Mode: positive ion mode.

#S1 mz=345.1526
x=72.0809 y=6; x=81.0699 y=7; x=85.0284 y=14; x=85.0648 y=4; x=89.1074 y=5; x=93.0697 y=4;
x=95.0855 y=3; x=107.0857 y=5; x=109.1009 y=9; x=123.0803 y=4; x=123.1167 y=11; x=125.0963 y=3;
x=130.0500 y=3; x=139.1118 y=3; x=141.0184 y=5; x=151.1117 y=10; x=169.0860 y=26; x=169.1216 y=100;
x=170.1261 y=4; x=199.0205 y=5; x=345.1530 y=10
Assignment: Ion C16H25O8+, likely [M+H]+ of C16H24O8; structure open. RT 2.6 min.
Assigned peaks: 81.0699: C6H9+; 85.0284: C4H5O2+; 85.0648: C5H9O+; 107.0857: C8H11+; 109.1009: C8H13+; 123.1167: C9H15+; 141.0184: C6H5O4+; 151.1117: C10H15O+ (loss of C6H10O7); 169.0860: C9H13O3+ (loss of C7H12O5); 169.1216: C10H17O2+ (loss of C6H8O6); 345.1530: C16H25O8+ (precursor)

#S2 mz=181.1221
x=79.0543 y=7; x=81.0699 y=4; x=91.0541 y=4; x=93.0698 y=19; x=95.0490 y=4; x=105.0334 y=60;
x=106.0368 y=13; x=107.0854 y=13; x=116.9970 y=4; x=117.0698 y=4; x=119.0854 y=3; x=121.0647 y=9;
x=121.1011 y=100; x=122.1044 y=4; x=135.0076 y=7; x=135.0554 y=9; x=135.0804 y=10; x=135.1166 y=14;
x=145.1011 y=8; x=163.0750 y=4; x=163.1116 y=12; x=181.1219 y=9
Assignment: Composition C11H17O2+; not identified further. RT 2.7 min.
Assigned peaks: 79.0543: C6H7+ (loss of C5H10O2); 81.0699: C6H9+ (loss of C5H8O2); 91.0541: C7H7+ (loss of C4H10O2); 93.0698: C7H9+ (loss of C4H8O2); 107.0854: C8H11+ (loss of C3H6O2); 121.0647: C8H9O+ (loss of C3H8O); 121.1011: C9H13+ (loss of C2H4O2); 135.0804: C9H11O+ (loss of C2H6O); 135.1166: C10H15+ (loss of CH2O2); 145.1011: C11H13+ (loss of 2 H2O); 163.1116: C11H15O+ (loss of H2O); 181.1219: C11H17O2+ (precursor)

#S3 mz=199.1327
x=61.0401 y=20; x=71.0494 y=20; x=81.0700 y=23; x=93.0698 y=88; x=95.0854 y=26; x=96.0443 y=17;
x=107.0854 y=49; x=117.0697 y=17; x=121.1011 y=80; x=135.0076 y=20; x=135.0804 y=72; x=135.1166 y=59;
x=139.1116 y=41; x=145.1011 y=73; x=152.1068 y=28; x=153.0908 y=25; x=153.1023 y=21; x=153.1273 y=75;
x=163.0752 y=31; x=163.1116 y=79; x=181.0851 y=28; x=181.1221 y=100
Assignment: Composition C11H19O3+; not identified further. RT 2.7 min.
Assigned peaks: 71.0494: C4H7O+ (loss of C7H12O2); 81.0700: C6H9+ (loss of C5H10O3); 93.0698: C7H9+ (loss of C4H10O3); 95.0854: C7H11+ (loss of C4H8O3); 107.0854: C8H11+ (loss of C3H8O3); 117.0697: C9H9+ (loss of C2H10O3); 121.1011: C9H13+ (loss of C2H6O3); 135.0804: C9H11O+ (loss of C2H8O2); 135.1166: C10H15+ (loss of CH2O2 + H2O); 139.1116: C9H15O+ (loss of C2H4O2); 145.1011: C11H13+ (loss of 3 H2O); 153.0908: C9H13O2+ (loss of C2H6O); 153.1273: C10H17O+ (loss of CH2O2); 163.1116: C11H15O+ (loss of 2 H2O); 181.1221: C11H17O2+ (loss of H2O)

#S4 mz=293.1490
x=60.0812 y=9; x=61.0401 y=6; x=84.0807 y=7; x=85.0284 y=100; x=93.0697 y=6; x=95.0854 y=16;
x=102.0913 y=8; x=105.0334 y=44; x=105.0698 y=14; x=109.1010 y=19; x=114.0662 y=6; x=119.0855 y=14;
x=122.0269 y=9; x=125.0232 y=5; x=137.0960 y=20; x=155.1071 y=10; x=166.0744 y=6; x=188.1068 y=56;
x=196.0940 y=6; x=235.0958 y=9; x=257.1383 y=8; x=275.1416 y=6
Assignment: Ion C15H21N2O4+, likely [M+H]+ of C15H20N2O4; structure open. RT 2.8 min.
Assigned peaks: 60.0812: C3H10N+; 84.0807: C5H10N+; 85.0284: C4H5O2+; 93.0697: C7H9+; 95.0854: C7H11+ (loss of C8H10N2O4); 102.0913: C5H12NO+ (loss of C10H9NO3); 105.0334: C7H5O+ (loss of C8H16N2O3); 105.0698: C8H9+ (loss of C7H12N2O4); 109.1010: C8H13+ (loss of C7H8N2O4); 119.0855: C9H11+ (loss of C6H10N2O4); 125.0232: C6H5O3+ (loss of C9H16N2O); 137.0960: C9H13O+ (loss of C6H8N2O3); 155.1071: C9H15O2+ (loss of C6H6N2O2); 188.1068: C12H14NO+ (loss of C3H7NO3); 235.0958: C13H15O4+ (loss of C2H6N2)

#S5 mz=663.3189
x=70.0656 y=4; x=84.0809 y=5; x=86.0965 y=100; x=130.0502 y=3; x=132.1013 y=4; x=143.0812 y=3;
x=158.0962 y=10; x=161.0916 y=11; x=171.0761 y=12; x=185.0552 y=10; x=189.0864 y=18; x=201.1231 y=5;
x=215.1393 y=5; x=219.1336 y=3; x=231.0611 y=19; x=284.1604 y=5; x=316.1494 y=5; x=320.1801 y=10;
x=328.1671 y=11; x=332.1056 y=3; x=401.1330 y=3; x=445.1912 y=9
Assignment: Ion C27H47N6O13+, likely [M+H]+ of C27H46N6O13; structure open. RT 2.8 min.
Assigned peaks: 84.0809: C5H10N+; 86.0965: C5H12N+; 158.0962: C11H12N+; 161.0916: C6H13N2O3+; 171.0761: C7H11N2O3+; 185.0552: C7H9N2O4+; 189.0864: C7H13N2O4+; 201.1231: C9H17N2O3+; 215.1393: C10H19N2O3+; 231.0611: C8H11N2O6+; 284.1604: C13H22N3O4+; 316.1494: C13H22N3O6+

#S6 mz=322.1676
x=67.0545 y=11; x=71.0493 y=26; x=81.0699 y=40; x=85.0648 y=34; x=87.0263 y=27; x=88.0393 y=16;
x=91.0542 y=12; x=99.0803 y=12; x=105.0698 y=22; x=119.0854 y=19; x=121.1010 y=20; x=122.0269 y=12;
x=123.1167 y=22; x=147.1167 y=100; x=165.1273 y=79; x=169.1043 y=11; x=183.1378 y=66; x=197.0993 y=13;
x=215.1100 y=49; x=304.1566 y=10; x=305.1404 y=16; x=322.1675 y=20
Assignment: Ion C14H28NO5S+, likely [M+H]+ of C14H27NO5S; structure open. RT 2.9 min.
Assigned peaks: 67.0545: C5H7+; 71.0493: C4H7O+; 81.0699: C6H9+; 85.0648: C5H9O+; 87.0263: C4H7S+; 88.0393: C3H6NO2+; 91.0542: C7H7+; 99.0803: C6H11O+; 105.0698: C8H9+; 119.0854: C9H11+; 121.1010: C9H13+; 122.0269: C3H8NO2S+; 123.1167: C9H15+ (loss of C5H13NO5S); 147.1167: C11H15+ (loss of C3H13NO5S); 165.1273: C11H17O+ (loss of C3H11NO4S); 169.1043: C10H17S+ (loss of C4H11NO5); 183.1378: C11H19O2+ (loss of C3H9NO3S); 197.0993: C11H17OS+ (loss of C3H11NO4); 215.1100: C11H19O2S+ (loss of C3H9NO3); 304.1566: C14H26NO4S+ (loss of H2O); 305.1404: C14H25O5S+ (loss of NH3); 322.1675: C14H28NO5S+ (precursor)

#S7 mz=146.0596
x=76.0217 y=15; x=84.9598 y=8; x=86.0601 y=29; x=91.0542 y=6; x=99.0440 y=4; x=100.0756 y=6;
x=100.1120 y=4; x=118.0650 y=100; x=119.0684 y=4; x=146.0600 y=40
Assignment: Composition C9H8NO+; not identified further. RT 3.0 min.
Assigned peaks: 91.0542: C7H7+ (loss of C2HNO); 118.0650: C8H8N+ (loss of CO); 146.0600: C9H8NO+ (precursor)

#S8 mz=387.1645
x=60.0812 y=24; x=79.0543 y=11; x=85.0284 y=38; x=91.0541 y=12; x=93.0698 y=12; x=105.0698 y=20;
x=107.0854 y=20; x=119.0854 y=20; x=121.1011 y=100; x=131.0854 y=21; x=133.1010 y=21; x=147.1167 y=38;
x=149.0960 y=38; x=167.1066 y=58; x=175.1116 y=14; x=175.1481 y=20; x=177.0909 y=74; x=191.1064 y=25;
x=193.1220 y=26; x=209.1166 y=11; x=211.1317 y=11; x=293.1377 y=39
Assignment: Composition C18H27O9+; not identified further. This ion alone may not settle the call. RT 3.0 min.
Assigned peaks: 79.0543: C6H7+; 85.0284: C4H5O2+; 91.0541: C7H7+; 93.0698: C7H9+; 105.0698: C8H9+; 107.0854: C8H11+; 119.0854: C9H11+; 121.1011: C9H13+; 131.0854: C10H11+; 133.1010: C10H13+; 147.1167: C11H15+; 149.0960: C10H13O+; 167.1066: C10H15O2+; 175.1116: C12H15O+; 175.1481: C13H19+; 177.0909: C11H13O2+; 191.1064: C12H15O2+ (loss of C6H12O7); 193.1220: C12H17O2+ (loss of C6H10O7); 209.1166: C12H17O3+ (loss of C6H10O6); 293.1377: C16H21O5+ (loss of C2H6O4)

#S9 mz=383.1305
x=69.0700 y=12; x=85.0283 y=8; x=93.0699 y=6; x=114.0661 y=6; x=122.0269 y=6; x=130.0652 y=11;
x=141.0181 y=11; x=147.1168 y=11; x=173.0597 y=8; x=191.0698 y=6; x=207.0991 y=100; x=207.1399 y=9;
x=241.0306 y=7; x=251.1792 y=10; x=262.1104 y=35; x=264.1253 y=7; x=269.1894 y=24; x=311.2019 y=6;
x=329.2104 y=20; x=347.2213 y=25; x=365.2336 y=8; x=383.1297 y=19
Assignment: Ion C16H24NaO9+, likely [M+Na]+ of C16H24O9; structure open. RT 3.0 min.
Assigned peaks: 69.0700: C5H9+; 85.0283: C4H5O2+; 93.0699: C7H9+; 141.0181: C6H5O4+; 147.1168: C11H15+; 173.0597: C11H9O2+; 191.0698: C11H11O3+ (loss of C5H13NaO6); 207.0991: C10H16NaO3+ (loss of C6H8O6); 383.1297: C16H24NaO9+ (precursor)

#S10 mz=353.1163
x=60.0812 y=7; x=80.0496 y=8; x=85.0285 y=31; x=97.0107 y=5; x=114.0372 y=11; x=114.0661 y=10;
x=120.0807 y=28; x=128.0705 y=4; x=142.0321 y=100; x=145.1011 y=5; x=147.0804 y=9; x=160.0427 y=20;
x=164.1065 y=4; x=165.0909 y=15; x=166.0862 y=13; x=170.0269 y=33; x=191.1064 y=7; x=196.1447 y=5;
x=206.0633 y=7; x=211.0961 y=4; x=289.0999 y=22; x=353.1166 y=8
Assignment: Composition C16H21N2O5S+; not identified further. RT 3.1 min.
Assigned peaks: 60.0812: C3H10N+; 80.0496: C5H6N+; 85.0285: C4H5O2+; 97.0107: C5H5S+; 114.0372: C5H8NS+; 120.0807: C8H10N+; 128.0705: C6H10NO2+; 142.0321: C6H8NOS+; 145.1011: C11H13+; 147.0804: C10H11O+; 160.0427: C6H10NO2S+ (loss of C10H11NO3); 164.1065: C10H14NO+ (loss of C6H7NO4S); 165.0909: C10H13O2+ (loss of C6H8N2O3S); 166.0862: C9H12NO2+ (loss of C7H9NO3S); 170.0269: C7H8NO2S+ (loss of C9H13NO3); 191.1064: C12H15O2+ (loss of C4H6N2O3S); 206.0633: C11H12NOS+ (loss of C5H9NO4); 211.0961: C11H15O4+ (loss of C5H6N2OS); 289.0999: C15H17N2O2S+ (loss of CH2O2 + H2O); 353.1166: C16H21N2O5S+ (precursor)
Candidates for C16H22N2O6S [M+H-H2O]+, with the chance of each: O=C(O)CCC(O)NC(CS)C(=O)NC(Cc1ccccc1)C(=O)O (in silico) 0.13; not listed 0.87

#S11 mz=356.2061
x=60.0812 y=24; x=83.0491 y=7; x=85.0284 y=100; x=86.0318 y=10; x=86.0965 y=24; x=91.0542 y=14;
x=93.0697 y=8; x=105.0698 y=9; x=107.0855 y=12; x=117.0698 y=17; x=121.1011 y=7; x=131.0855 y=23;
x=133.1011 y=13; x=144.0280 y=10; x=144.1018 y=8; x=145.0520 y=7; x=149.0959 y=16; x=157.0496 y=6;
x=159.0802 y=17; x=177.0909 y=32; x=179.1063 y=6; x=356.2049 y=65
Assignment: CAR 11:3;O2, C18H29NO6, [M+H]+; acylcarnitine by its class-specific fragments. RT 3.1 min.
Assigned peaks: 60.0812: C3H10N+; 83.0491: C5H7O+; 85.0284: C4H5O2+; 86.0965: C5H12N+; 91.0542: C7H7+; 93.0697: C7H9+; 105.0698: C8H9+; 107.0855: C8H11+; 117.0698: C9H9+; 121.1011: C9H13+; 131.0855: C10H11+; 133.1011: C10H13+; 144.1018: C7H14NO2+; 149.0959: C10H13O+; 157.0496: C7H9O4+ (loss of C11H21NO2); 159.0802: C11H11O+ (loss of C7H19NO5); 177.0909: C11H13O2+ (loss of C7H17NO4); 179.1063: C11H15O2+ (loss of C7H15NO4); 356.2049: C18H30NO6+ (precursor)

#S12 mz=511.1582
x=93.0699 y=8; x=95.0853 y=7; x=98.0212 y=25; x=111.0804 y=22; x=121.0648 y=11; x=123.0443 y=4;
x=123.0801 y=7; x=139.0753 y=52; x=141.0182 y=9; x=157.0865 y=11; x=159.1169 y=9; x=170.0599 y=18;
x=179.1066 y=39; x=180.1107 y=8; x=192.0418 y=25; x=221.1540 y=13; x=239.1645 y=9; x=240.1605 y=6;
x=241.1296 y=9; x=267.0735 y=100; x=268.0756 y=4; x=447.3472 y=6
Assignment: Composition C26H24N4NaO6+; not identified further. RT 3.2 min.
Assigned peaks: 93.0699: C7H9+; 95.0853: C7H11+; 98.0212: C2H5NNaO2+; 111.0804: C7H11O+; 121.0648: C8H9O+; 123.0443: C7H7O2+; 123.0801: C8H11O+; 139.0753: C8H11O2+; 141.0182: C6H5O4+; 157.0865: C8H13O3+; 159.1169: C12H15+; 170.0599: C11H8NO+; 179.1066: C11H15O2+; 192.0418: C11H7NNaO+; 241.1296: C10H17N4O3+; 267.0735: C13H12N2NaO3+

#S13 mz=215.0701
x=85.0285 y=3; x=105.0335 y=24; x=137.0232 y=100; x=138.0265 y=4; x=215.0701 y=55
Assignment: Composition C13H11O3+; not identified further. RT 3.2 min.
Assigned peaks: 105.0335: C7H5O+ (loss of C6H6O2); 137.0232: C7H5O3+ (loss of C6H6); 215.0701: C13H11O3+ (precursor)

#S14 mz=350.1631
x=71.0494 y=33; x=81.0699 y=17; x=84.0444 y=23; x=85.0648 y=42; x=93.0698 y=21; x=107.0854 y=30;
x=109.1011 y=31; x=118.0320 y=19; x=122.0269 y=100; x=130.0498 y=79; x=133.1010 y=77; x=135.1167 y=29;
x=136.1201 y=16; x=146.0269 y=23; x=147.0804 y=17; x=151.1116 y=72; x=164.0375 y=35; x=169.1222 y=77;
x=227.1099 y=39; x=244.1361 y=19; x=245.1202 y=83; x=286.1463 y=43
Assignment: Ion C15H28NO6S+, likely [M+H]+ of C15H27NO6S; structure open. RT 3.2 min.
Assigned peaks: 71.0494: C4H7O+; 81.0699: C6H9+; 84.0444: C4H6NO+; 85.0648: C5H9O+; 93.0698: C7H9+; 107.0854: C8H11+; 109.1011: C8H13+; 118.0320: C4H8NOS+; 122.0269: C3H8NO2S+; 130.0498: C5H8NO3+; 133.1010: C10H13+; 135.1167: C10H15+; 146.0269: C5H8NO2S+; 147.0804: C10H11O+; 151.1116: C10H15O+ (loss of C5H13NO5S); 164.0375: C5H10NO3S+ (loss of C10H18O3); 169.1222: C10H17O2+ (loss of C5H11NO4S); 227.1099: C12H19O2S+ (loss of C3H9NO4); 244.1361: C12H22NO2S+ (loss of C3H6O4); 245.1202: C12H21O3S+ (loss of C3H7NO3); 286.1463: C14H24NO3S+ (loss of CH2O2 + H2O)

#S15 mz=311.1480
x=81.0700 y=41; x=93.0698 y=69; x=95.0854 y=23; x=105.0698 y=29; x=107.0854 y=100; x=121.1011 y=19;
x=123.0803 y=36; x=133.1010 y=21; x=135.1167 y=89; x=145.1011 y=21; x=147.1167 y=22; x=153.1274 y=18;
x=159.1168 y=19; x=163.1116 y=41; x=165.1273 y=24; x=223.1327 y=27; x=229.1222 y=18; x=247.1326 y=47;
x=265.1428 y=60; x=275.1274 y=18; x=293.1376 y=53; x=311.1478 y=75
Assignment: Composition C16H23O6+; not identified further. RT 3.2 min.
Assigned peaks: 81.0700: C6H9+; 93.0698: C7H9+; 95.0854: C7H11+; 105.0698: C8H9+; 107.0854: C8H11+; 121.1011: C9H13+ (loss of C7H10O6); 123.0803: C8H11O+ (loss of C8H12O5); 133.1010: C10H13+ (loss of C6H10O6); 135.1167: C10H15+ (loss of C6H8O6); 145.1011: C11H13+ (loss of C5H10O6); 147.1167: C11H15+ (loss of C5H8O6); 153.1274: C10H17O+ (loss of C6H6O5); 159.1168: C12H15+ (loss of C4H8O6); 163.1116: C11H15O+ (loss of C5H8O5); 165.1273: C11H17O+ (loss of C5H6O5); 223.1327: C13H19O3+ (loss of C3H4O3); 229.1222: C15H17O2+ (loss of CH6O4); 247.1326: C15H19O3+ (loss of CH2O2 + H2O); 265.1428: C15H21O4+ (loss of CH2O2); 275.1274: C16H19O4+ (loss of 2 H2O); 293.1376: C16H21O5+ (loss of H2O); 311.1478: C16H23O6+ (precursor)
Candidates for C16H22O6 [M+H]+, with the chance of each: CC1=C(C(=O)O)OC2OC3(C)CCC4C(C)CCC1C24OO3 0.18; CC1CCC2C(C3CO3)C(=O)OC3OC4(C)CCC1C32OO4 0.09; not listed 0.73

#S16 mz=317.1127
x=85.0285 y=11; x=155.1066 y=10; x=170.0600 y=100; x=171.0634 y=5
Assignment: Ion C16H17N2O5+, likely [M+H]+ of C16H16N2O5; structure open. RT 3.2 min.
Assigned peaks: 85.0285: C4H5O2+; 170.0600: C11H8NO+ (loss of C5H9NO4)
Candidates for C16H16N2O5 [M+H]+, with the chance of each: O=C(O)CCC(NC(=O)C=Cc1c[nH]c2ccccc12)C(=O)O (in silico) 0.12; O=C(O)CCC(NC(=O)C=Cc1cc2ccccc2[nH]1)C(=O)O (in silico) 0.05; not listed 0.83

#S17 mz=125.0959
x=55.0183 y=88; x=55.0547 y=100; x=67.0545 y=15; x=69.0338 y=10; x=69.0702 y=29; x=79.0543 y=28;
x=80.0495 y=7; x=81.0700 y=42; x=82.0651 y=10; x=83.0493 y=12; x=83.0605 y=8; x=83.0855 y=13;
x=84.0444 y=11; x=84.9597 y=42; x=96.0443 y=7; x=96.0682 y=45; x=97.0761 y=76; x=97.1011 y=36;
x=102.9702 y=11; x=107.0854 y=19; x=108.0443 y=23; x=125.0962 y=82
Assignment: Composition C8H13O+; not identified further. RT 3.3 min.
Assigned peaks: 55.0183: C3H3O+ (loss of C5H10); 55.0547: C4H7+ (loss of C4H6O); 67.0545: C5H7+ (loss of C3H6O); 69.0338: C4H5O+ (loss of C4H8); 69.0702: C5H9+ (loss of C3H4O); 79.0543: C6H7+ (loss of C2H6O); 81.0700: C6H9+ (loss of C2H4O); 83.0493: C5H7O+ (loss of C3H6); 83.0855: C6H11+ (loss of C2H2O); 97.1011: C7H13+ (loss of CO); 107.0854: C8H11+ (loss of H2O); 125.0962: C8H13O+ (precursor)

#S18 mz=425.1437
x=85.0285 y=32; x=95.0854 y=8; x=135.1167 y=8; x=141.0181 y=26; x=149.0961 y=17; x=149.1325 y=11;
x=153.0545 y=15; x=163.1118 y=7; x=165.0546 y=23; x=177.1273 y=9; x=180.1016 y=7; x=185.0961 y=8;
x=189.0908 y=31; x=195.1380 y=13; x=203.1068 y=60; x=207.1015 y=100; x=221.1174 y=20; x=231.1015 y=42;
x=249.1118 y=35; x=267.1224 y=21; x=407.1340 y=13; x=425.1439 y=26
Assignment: Composition C20H25O10+; not identified further. RT 3.3 min.
Assigned peaks: 85.0285: C4H5O2+; 95.0854: C7H11+; 135.1167: C10H15+; 141.0181: C6H5O4+; 149.0961: C10H13O+; 149.1325: C11H17+; 153.0545: C8H9O3+; 163.1118: C11H15O+; 165.0546: C9H9O3+; 177.1273: C12H17O+; 185.0961: C13H13O+; 189.0908: C12H13O2+; 195.1380: C12H19O2+; 203.1068: C13H15O2+; 207.1015: C12H15O3+; 221.1174: C13H17O3+; 231.1015: C14H15O3+ (loss of C6H10O7); 249.1118: C14H17O4+ (loss of C6H8O6); 267.1224: C14H19O5+ (loss of C6H6O5); 407.1340: C20H23O9+ (loss of H2O); 425.1439: C20H25O10+ (precursor)

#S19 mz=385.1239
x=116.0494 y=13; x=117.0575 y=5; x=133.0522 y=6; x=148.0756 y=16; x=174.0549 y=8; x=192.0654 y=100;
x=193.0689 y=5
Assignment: Ion C16H21N2O9+, likely [M+NH4]+ of C16H17NO9; structure open. RT 3.3 min.
Assigned peaks: 116.0494: C8H6N+; 148.0756: C9H10NO+; 174.0549: C10H8NO2+; 192.0654: C10H10NO3+ (loss of C6H11NO6)
Candidates for C16H17NO9 [M+NH4]+, with the chance of each: COn1cc(C(=O)OC2OC(C(=O)O)C(O)C(O)C2O)c2ccccc21 (in silico) 0.12; not listed 0.88

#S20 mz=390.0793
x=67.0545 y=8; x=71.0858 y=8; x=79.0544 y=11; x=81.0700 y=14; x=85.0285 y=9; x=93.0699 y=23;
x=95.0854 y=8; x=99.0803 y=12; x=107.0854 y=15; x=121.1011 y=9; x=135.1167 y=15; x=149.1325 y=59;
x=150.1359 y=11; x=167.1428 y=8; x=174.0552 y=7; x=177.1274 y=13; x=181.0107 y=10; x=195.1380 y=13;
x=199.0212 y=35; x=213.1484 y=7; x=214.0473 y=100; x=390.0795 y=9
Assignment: Ion C16H17NNaO9+, likely [M+Na]+ of C16H17NO9; structure open. Class: Organooxygen compounds. This ion alone may not settle the call. RT 3.3 min.
Assigned peaks: 67.0545: C5H7+; 71.0858: C5H11+; 79.0544: C6H7+; 81.0700: C6H9+; 85.0285: C4H5O2+; 93.0699: C7H9+; 95.0854: C7H11+; 99.0803: C6H11O+; 107.0854: C8H11+; 121.1011: C9H13+; 135.1167: C10H15+; 174.0552: C10H8NO2+; 181.0107: C6H6NaO5+; 199.0212: C6H8NaO6+ (loss of C10H9NO3); 214.0473: C10H9NNaO3+ (loss of C6H8O6); 390.0795: C16H17NNaO9+ (precursor)

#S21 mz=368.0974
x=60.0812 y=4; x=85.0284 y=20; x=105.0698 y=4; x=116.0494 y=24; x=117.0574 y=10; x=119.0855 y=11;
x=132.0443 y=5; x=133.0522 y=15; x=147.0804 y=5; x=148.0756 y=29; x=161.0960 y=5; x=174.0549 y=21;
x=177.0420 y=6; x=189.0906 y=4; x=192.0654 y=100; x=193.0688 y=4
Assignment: Composition C16H18NO9+; not identified further. RT 3.3 min.
Assigned peaks: 60.0812: C3H10N+; 85.0284: C4H5O2+; 116.0494: C8H6N+; 117.0574: C8H7N+•; 119.0855: C9H11+; 132.0443: C8H6NO+; 133.0522: C8H7NO+•; 147.0804: C10H11O+; 148.0756: C9H10NO+; 161.0960: C11H13O+; 174.0549: C10H8NO2+ (loss of C6H10O7); 192.0654: C10H10NO3+ (loss of C6H8O6)

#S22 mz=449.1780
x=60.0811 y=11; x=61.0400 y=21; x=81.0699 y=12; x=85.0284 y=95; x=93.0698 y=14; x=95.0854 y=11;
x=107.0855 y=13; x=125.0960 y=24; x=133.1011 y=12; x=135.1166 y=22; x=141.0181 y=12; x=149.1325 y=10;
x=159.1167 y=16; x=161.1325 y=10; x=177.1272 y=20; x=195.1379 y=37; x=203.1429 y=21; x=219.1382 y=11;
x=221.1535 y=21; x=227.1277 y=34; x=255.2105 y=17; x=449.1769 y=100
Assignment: Ion C21H30NaO9+, likely [M+Na]+ of C21H30O9; structure open. This ion alone may not settle the call. RT 3.4 min.
Assigned peaks: 81.0699: C6H9+; 85.0284: C4H5O2+; 93.0698: C7H9+; 95.0854: C7H11+; 107.0855: C8H11+; 125.0960: C8H13O+; 133.1011: C10H13+; 135.1166: C10H15+; 141.0181: C6H5O4+; 149.1325: C11H17+; 159.1167: C12H15+; 161.1325: C12H17+; 177.1272: C12H17O+; 195.1379: C12H19O2+; 203.1429: C14H19O+; 219.1382: C14H19O2+; 221.1535: C14H21O2+; 227.1277: C12H19O4+; 449.1769: C21H30NaO9+ (precursor)

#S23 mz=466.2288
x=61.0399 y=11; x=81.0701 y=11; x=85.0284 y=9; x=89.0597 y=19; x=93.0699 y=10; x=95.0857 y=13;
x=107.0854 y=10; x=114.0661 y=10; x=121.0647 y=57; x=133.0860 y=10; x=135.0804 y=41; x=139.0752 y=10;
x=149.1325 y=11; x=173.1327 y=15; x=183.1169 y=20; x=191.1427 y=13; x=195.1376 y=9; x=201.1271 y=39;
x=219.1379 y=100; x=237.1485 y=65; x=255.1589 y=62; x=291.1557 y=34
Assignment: Ion C20H36NO11+, likely [M+NH4]+ of C20H32O11; structure open. RT 3.4 min.
Assigned peaks: 81.0701: C6H9+; 85.0284: C4H5O2+; 89.0597: C4H9O2+; 93.0699: C7H9+; 95.0857: C7H11+; 107.0854: C8H11+; 121.0647: C8H9O+; 133.0860: C6H13O3+; 135.0804: C9H11O+; 139.0752: C8H11O2+; 149.1325: C11H17+; 173.1327: C13H17+; 183.1169: C14H15+; 191.1427: C13H19O+; 195.1376: C12H19O2+; 201.1271: C14H17O+; 219.1379: C14H19O2+; 237.1485: C14H21O3+; 255.1589: C14H23O4+

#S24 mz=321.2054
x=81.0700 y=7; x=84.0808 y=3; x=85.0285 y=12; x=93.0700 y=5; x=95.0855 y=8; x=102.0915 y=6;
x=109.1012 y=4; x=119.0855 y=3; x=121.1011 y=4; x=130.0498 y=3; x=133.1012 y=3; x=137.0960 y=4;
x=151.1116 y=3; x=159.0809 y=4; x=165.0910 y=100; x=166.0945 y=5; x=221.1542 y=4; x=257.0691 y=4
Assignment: Ion C19H29O4+, likely [M+H]+ of C19H28O4; structure open. RT 3.5 min.
Assigned peaks: 81.0700: C6H9+; 85.0285: C4H5O2+; 93.0700: C7H9+; 95.0855: C7H11+; 109.1012: C8H13+; 165.0910: C10H13O2+ (loss of C9H16O2)
Candidates for C19H28O4 [M+H]+, with the chance of each: 5'-Carboxy-alpha-chromanol, Cc1c(C)c2c(c(C)c1O)CCC(C)(CCCC(C)C(=O)O)O2 0.30; Cc1c(C)c2c(c(C)c1O)CCC(C)(CCC(=O)OC(C)C)O2 0.07; CCCCCCC1(C(=O)O)CCc2c(C)c(O)c(C)c(C)c2O1 0.04; not listed 0.59

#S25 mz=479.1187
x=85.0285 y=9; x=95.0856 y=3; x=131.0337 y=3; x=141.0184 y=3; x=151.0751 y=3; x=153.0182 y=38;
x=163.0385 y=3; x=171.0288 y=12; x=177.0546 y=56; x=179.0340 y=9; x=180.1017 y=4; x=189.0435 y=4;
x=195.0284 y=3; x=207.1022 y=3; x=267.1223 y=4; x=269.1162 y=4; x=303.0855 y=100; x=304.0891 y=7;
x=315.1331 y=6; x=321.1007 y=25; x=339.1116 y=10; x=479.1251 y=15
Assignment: Composition C22H23O12+; not identified further. RT 3.5 min.
Assigned peaks: 85.0285: C4H5O2+; 153.0182: C7H5O4+; 171.0288: C7H7O5+; 177.0546: C10H9O3+; 179.0340: C9H7O4+; 267.1223: C14H19O5+; 269.1162: C17H17O3+; 303.0855: C16H15O6+ (loss of C6H8O6)

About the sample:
Source: Homo sapiens
Acquired on: Q Exactive
Method: C18 RP-UHPLC, positive mode, Q Exactive
Material: urine
Dataset: IIN - Seed Urine Data
Repository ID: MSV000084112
